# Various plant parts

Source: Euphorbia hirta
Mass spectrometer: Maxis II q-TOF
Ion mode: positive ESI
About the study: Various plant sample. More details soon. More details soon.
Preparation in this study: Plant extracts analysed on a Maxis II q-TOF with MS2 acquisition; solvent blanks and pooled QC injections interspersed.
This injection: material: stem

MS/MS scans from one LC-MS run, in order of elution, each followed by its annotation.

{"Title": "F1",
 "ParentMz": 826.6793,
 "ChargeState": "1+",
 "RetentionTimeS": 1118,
 "peakList": [[307.0807, 21], [325.0892, 33], [646.6114, 109, "C42H80NO3+"], [647.6109, 44, "C46H79O+"], [664.6230, 999, "C42H82NO4+"], [665.6249, 451], [666.6292, 92]]}
Call: [M+H-H2O]+ of HexCer 42:1;O4, C48H93NO10.

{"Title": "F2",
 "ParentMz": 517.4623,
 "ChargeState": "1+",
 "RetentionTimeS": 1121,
 "peakList": [[81.0704, 34], [83.0878, 28], [93.0689, 23], [95.0851, 69, "C7H11+"], [97.1018, 53, "C7H13+"], [107.0483, 360, "C7H7O+"], [108.0515, 31], [109.0998, 50, "C8H13+"], [111.0433, 21], [111.1170, 48, "C8H15+"], [121.1000, 211, "C9H13+"], [123.1162, 32], [125.0597, 50, "C7H9O2+"], [131.0851, 24], [149.0955, 999, "C10H13O+"], [150.0987, 124], [167.1059, 761, "C10H15O2+"], [168.1098, 87], [177.0527, 41], [195.0636, 48], [333.3486, 20], [349.3454, 23], [351.3612, 123, "C24H47O+"], [352.3649, 45], [503.4054, 27]]}
Call: Level 4: C34H60O3 | [M+H]+.

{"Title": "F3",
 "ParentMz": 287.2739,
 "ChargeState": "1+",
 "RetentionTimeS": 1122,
 "peakList": [[79.0468, 47], [81.0701, 171, "C6H9+"], [83.0835, 86], [86.0624, 44], [95.0857, 229, "C7H11+"], [97.0988, 39], [107.0874, 189], [109.1011, 195, "C8H13+"], [111.1167, 38, "C8H15+"], [119.0857, 86, "C9H11+"], [121.1016, 252, "C9H13+"], [123.1167, 352, "C9H15+"], [133.0988, 127], [135.1144, 401], [137.1319, 267, "C10H17+"], [147.1146, 103], [149.1313, 426], [151.1445, 78], [161.1274, 49], [163.1462, 331], [164.1477, 44], [175.1441, 84], [177.1625, 222, "C13H21+"], [178.1696, 61], [179.1792, 37, "C13H23+"], [189.1622, 82, "C14H21+ loss of C7H14"], [191.1783, 220, "C14H23+ loss of C7H12"], [192.1813, 53], [193.1535, 37], [203.1787, 171, "C15H23+ loss of C6H12"], [205.1952, 60, "C15H25+ loss of C6H10"], [217.1962, 170], [229.1026, 68], [231.2058, 235], [245.2352, 61], [287.2728, 999, "C21H35+ (precursor)"]]}
Call: Composition C21H35+; not identified further.

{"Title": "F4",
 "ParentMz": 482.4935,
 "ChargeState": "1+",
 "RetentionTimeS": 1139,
 "peakList": [[95.0841, 34], [109.1022, 32], [123.1175, 30], [169.1568, 32], [323.3318, 31], [407.4246, 382, "C28H55O+ loss of C3H9NO"], [408.4268, 79], [465.4667, 999, "C31H61O2+ loss of NH3"], [466.4692, 345], [467.4468, 258], [468.4493, 42]]}
Call: Composition C31H64NO2+; not identified further. May be an in-source fragment.

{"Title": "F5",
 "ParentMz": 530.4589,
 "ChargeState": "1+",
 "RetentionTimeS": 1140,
 "peakList": [[95.0863, 26], [111.1180, 44], [113.1324, 25], [121.0639, 26], [127.1463, 24], [139.1479, 20], [147.0430, 455, "C9H7O2+"], [147.0756, 31], [148.0482, 47], [149.0229, 57, "C8H5O3+"], [149.0950, 68, "C10H13O+"], [165.0542, 999, "C9H9O3+"], [166.0592, 138], [177.0567, 66], [195.0675, 90], [271.2459, 26], [273.2532, 24], [349.3478, 115, "C24H45O+"], [513.4325, 229, "C34H57O3+ loss of NH3"], [514.4342, 116, "C34H58O3+•"], [515.4808, 33]]}
Call: Composition C34H60NO3+; not identified further.

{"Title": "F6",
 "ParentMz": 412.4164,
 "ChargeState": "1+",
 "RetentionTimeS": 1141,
 "peakList": [[71.0873, 64], [83.0856, 381, "C6H11+"], [85.1013, 160, "C6H13+"], [95.0865, 50], [97.1010, 999, "C7H13+"], [98.1044, 84], [99.1159, 77, "C7H15+"], [109.1008, 40], [111.1163, 751, "C8H15+"], [112.1201, 58], [113.1306, 105], [123.1178, 35], [125.1320, 446, "C9H17+"], [126.1347, 33], [127.1473, 53, "C9H19+"], [137.1329, 38], [139.1471, 253, "C10H19+"], [141.1634, 70, "C10H21+"], [153.1632, 200, "C11H21+"], [154.1658, 37], [155.1775, 40], [167.1789, 128, "C12H23+"], [169.1942, 72, "C12H25+"], [181.1930, 117], [183.2106, 43, "C13H27+"], [191.1783, 34], [195.2086, 91], [209.2238, 73], [223.2410, 89, "C16H31+"], [224.2441, 34], [237.2553, 74, "C17H33+"], [265.2866, 50, "C19H37+"], [335.3665, 101, "C24H47+ loss of C2H7NO2"], [395.3888, 127, "C26H51O2+ loss of NH3"], [396.3940, 51], [410.3847, 130]]}
Call: Ion C26H54NO2+, likely [M+NH4]+ of C26H50O2; structure open.

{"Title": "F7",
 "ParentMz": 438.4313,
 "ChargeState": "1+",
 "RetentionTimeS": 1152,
 "peakList": [[71.0867, 90], [81.0705, 270, "C6H9+"], [83.0848, 389, "C6H11+"], [95.0855, 358, "C7H11+"], [97.1007, 999, "C7H13+"], [109.1015, 603, "C8H13+"], [111.1158, 842, "C8H15+"], [112.1192, 93], [121.1008, 94, "C9H13+"], [123.1164, 506, "C9H15+"], [125.1313, 492, "C9H17+"], [135.1161, 130, "C10H15+"], [137.1303, 538], [139.1458, 246], [149.1315, 250], [151.1480, 253, "C11H19+"], [153.1640, 246, "C11H21+"], [163.1446, 207], [167.1779, 93, "C12H23+"], [177.1645, 181, "C13H21+"], [179.1772, 153], [181.1909, 162], [191.1810, 491], [193.1904, 106], [195.2113, 109, "C14H27+"], [203.1797, 198, "C15H23+"], [205.1935, 221, "C15H25+"], [217.1936, 117, "C16H25+"], [229.1974, 90], [231.2102, 198, "C17H27+"], [299.2700, 381], [339.3145, 130], [361.3819, 623, "C26H49+ loss of C2H7NO2"], [375.3577, 93], [381.3532, 164], [421.3979, 147]]}
Call: Ion C28H56NO2+, likely [M+NH4]+ of C28H52O2; structure open.

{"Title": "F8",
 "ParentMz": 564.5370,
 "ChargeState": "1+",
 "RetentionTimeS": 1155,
 "peakList": [[81.0704, 118, "C6H9+"], [83.0858, 62, "C6H11+"], [95.0854, 254, "C7H11+"], [97.1013, 94, "C7H13+"], [107.0855, 189, "C8H11+"], [109.1009, 283, "C8H13+"], [111.1165, 137, "C8H15+"], [119.0851, 131, "C9H11+"], [121.1003, 182, "C9H13+"], [123.1165, 249, "C9H15+"], [133.0995, 72], [135.1165, 375, "C10H15+"], [137.1323, 658, "C10H17+"], [138.1356, 86], [147.1162, 111, "C11H15+"], [149.1318, 999], [150.1354, 86], [151.1477, 114, "C11H19+"], [161.1328, 117, "C12H17+"], [163.1481, 562, "C12H19+"], [175.1485, 87, "C13H19+"], [177.1629, 545, "C13H21+"], [178.1679, 79], [189.1630, 129, "C14H21+"], [191.1785, 324, "C14H23+"], [203.1782, 285, "C15H23+"], [205.1955, 221, "C15H25+"], [217.1935, 184, "C16H25+"], [273.2572, 545, "C20H33+"], [274.2601, 124], [447.4153, 62, "C30H55O2+"], [461.4369, 114, "C31H57O2+"], [529.4969, 702, "C36H65O2+ loss of H2O + NH3"], [530.4991, 292], [547.4372, 191], [548.4446, 82]]}
Call: Ion C36H70NO3+, likely [M+NH4]+ of C36H66O3; structure open.

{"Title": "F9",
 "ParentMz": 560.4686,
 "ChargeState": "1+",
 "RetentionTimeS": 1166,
 "peakList": [[97.1014, 28], [137.0602, 51, "C8H9O2+"], [145.0274, 43, "C9H5O2+"], [177.0548, 999, "C10H9O3+"], [178.0575, 114], [179.0664, 22], [195.0654, 889, "C10H11O4+"], [196.0681, 87], [271.2429, 33], [543.4401, 272, "C35H59O4+ loss of NH3"], [544.4445, 114], [545.4440, 23]]}
Call: Ion C35H62NO4+, likely [M+NH4]+ of C35H58O4; structure open.

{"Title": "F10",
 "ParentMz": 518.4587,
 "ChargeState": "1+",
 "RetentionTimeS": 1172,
 "peakList": [[147.0444, 335, "C9H7O2+"], [148.0472, 34], [165.0553, 999, "C9H9O3+"], [166.0588, 113], [501.4318, 377, "C33H57O3+ loss of NH3"], [502.4344, 150], [503.4390, 31]]}
Call: Ion C33H60NO3+, likely [M+NH4]+ of C33H56O3; structure open.
Chance of each structure for C33H56O3 [M+NH4]+: tetracosyl 3-(4-hydroxyphenyl)prop-2-enoate, CCCCCCCCCCCCCCCCCCCCCCCCOC(=O)C=Cc1ccc(O)cc1 (47%); not listed (53%)

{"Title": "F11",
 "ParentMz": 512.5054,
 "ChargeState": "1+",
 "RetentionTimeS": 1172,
 "peakList": [[71.0863, 40], [83.0861, 130, "C6H11+"], [85.1020, 49, "C6H13+"], [97.1015, 388, "C7H13+"], [98.1053, 24], [99.1162, 47, "C7H15+"], [111.1168, 314, "C8H15+"], [113.1334, 28], [125.1325, 228, "C9H17+"], [127.1494, 32], [135.1169, 49, "C10H15+"], [139.1476, 179, "C10H19+"], [141.1620, 37], [153.1283, 143], [153.1626, 126, "C11H21+"], [155.1778, 32], [167.1795, 104, "C12H23+"], [169.1940, 40, "C12H25+"], [171.1382, 163, "C10H19O2+"], [181.1950, 93, "C13H25+"], [183.2143, 31], [195.2116, 64], [209.2272, 76, "C15H29+"], [211.2408, 31], [223.2423, 48, "C16H31+"], [225.2591, 25], [237.2554, 37], [307.3339, 104, "C22H43+"], [323.3328, 36], [325.3463, 999, "C22H45O+"], [326.3493, 234], [327.3503, 28], [435.4584, 40], [477.4693, 110], [478.4677, 54], [495.4766, 72, "C32H63O3+ loss of NH3"]]}
Call: Ion formula probably C32H66NO3+.

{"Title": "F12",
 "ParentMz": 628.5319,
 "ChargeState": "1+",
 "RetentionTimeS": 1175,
 "peakList": [[81.0702, 221, "C6H9+"], [83.0844, 33], [93.0700, 88, "C7H9+"], [95.0859, 151, "C7H11+"], [105.0694, 162, "C8H9+"], [107.0852, 164, "C8H11+"], [109.1014, 174, "C8H13+"], [119.0854, 266, "C9H11+"], [121.1010, 280, "C9H13+"], [123.1161, 123, "C9H15+"], [133.1006, 171, "C10H13+"], [135.1170, 313, "C10H15+"], [137.1323, 204, "C10H17+"], [145.1008, 112, "C11H13+"], [147.1165, 298, "C11H15+"], [148.1189, 35], [149.1312, 164], [159.1167, 187, "C12H15+"], [161.1333, 243], [163.1472, 214, "C12H19+"], [173.1334, 124], [175.1481, 163, "C13H19+"], [177.1637, 275, "C13H21+"], [178.1672, 43], [187.1484, 110, "C14H19+"], [189.1633, 250, "C14H21+"], [191.1790, 96, "C14H23+"], [201.1642, 174, "C15H21+"], [202.1670, 49], [203.1797, 398, "C15H23+"], [204.1839, 79], [215.1796, 461, "C16H23+"], [216.1799, 49], [229.1958, 71, "C17H25+"], [271.2414, 999, "C20H31+"], [272.2448, 197]]}
Call: Ion C40H70NO4+, likely [M+NH4]+ of C40H66O4; structure open.

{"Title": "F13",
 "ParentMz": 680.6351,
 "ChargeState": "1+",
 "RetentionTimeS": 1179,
 "peakList": [[81.0694, 54, "C6H9+"], [88.0752, 139], [95.0850, 97, "C7H11+"], [109.1007, 282, "C8H13+"], [121.1003, 70, "C9H13+"], [123.1156, 67, "C9H15+"], [135.1146, 118], [137.1320, 104, "C10H17+"], [149.1317, 123], [151.0754, 144, "C9H11O2+"], [151.1467, 62, "C11H19+"], [161.1311, 56, "C12H17+"], [163.1469, 94, "C12H19+"], [177.1633, 61, "C13H21+"], [189.1626, 129, "C14H21+"], [191.1067, 137, "C12H15O2+"], [191.1787, 595, "C14H23+"], [192.1817, 116], [203.1786, 219, "C15H23+"], [204.1831, 49], [205.1939, 150, "C15H25+"], [217.1939, 204, "C16H25+"], [219.2112, 103, "C16H27+"], [231.2119, 50], [245.2243, 80, "C18H29+"], [257.2250, 126, "C19H29+"], [259.2405, 73, "C19H31+"], [271.2409, 115, "C20H31+"], [273.2546, 50], [409.3091, 140], [409.3819, 999, "C30H49+"], [410.3847, 327], [411.3915, 47], [425.3767, 126, "C30H49O+"], [663.4550, 146], [664.4524, 65]]}
Call: Ion C46H82NO2+, likely [M+NH4]+ of C46H78O2; structure open.
Chance of each structure for C46H78O2 [M+NH4]+: lanosteryl palmitoleate, CCCCCCC=CCCCCCCCC(=O)OC1CCC2(C)C3=C(CCC2C1(C)C)C1(C)CCC(C(C)CCC=C(C)C)C1(C)CC3 (12%); C=C(C)C1CCC2(C)CCC3(C)C(CCC4C5(C)CCC(OC(=O)CCCCCCCC=CCCCCCC)C(C)(C)C5CCC43C)C12 (in silico) (5%); not listed (83%)

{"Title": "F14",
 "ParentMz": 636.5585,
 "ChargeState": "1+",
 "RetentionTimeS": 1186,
 "peakList": [[81.0717, 29], [93.0699, 22], [95.0841, 80, "C7H11+"], [97.1004, 27], [109.1015, 33], [121.1003, 36], [123.1170, 40, "C9H15+"], [135.1182, 21], [137.1313, 31], [147.1130, 21], [149.1303, 52], [163.1459, 22], [203.1784, 30], [245.2263, 43, "C18H29+"], [263.2359, 63, "C18H31O+"], [265.2486, 43], [337.2720, 863, "C21H37O3+"], [338.2738, 213], [339.2885, 999, "C21H39O3+"], [339.3553, 23], [340.2919, 221], [341.2946, 60], [409.3783, 28], [423.3967, 51], [601.5159, 439, "C39H69O4+ loss of H2O + NH3"], [602.5144, 200, "C38H68NO4+ loss of CH6O"], [603.5225, 60], [619.5219, 57], [620.5388, 30]]}
Call: Composition C39H74NO5+; not identified further. Likely class: Glycerolipids.

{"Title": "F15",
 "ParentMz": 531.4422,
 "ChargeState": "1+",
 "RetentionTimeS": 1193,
 "peakList": [[145.0283, 39], [177.0540, 974, "C10H9O3+"], [178.0574, 114], [195.0648, 999, "C10H11O4+"], [196.0686, 147], [531.4392, 195, "C34H59O4+ (precursor)"]]}
Call: Composition C34H59O4+; not identified further.
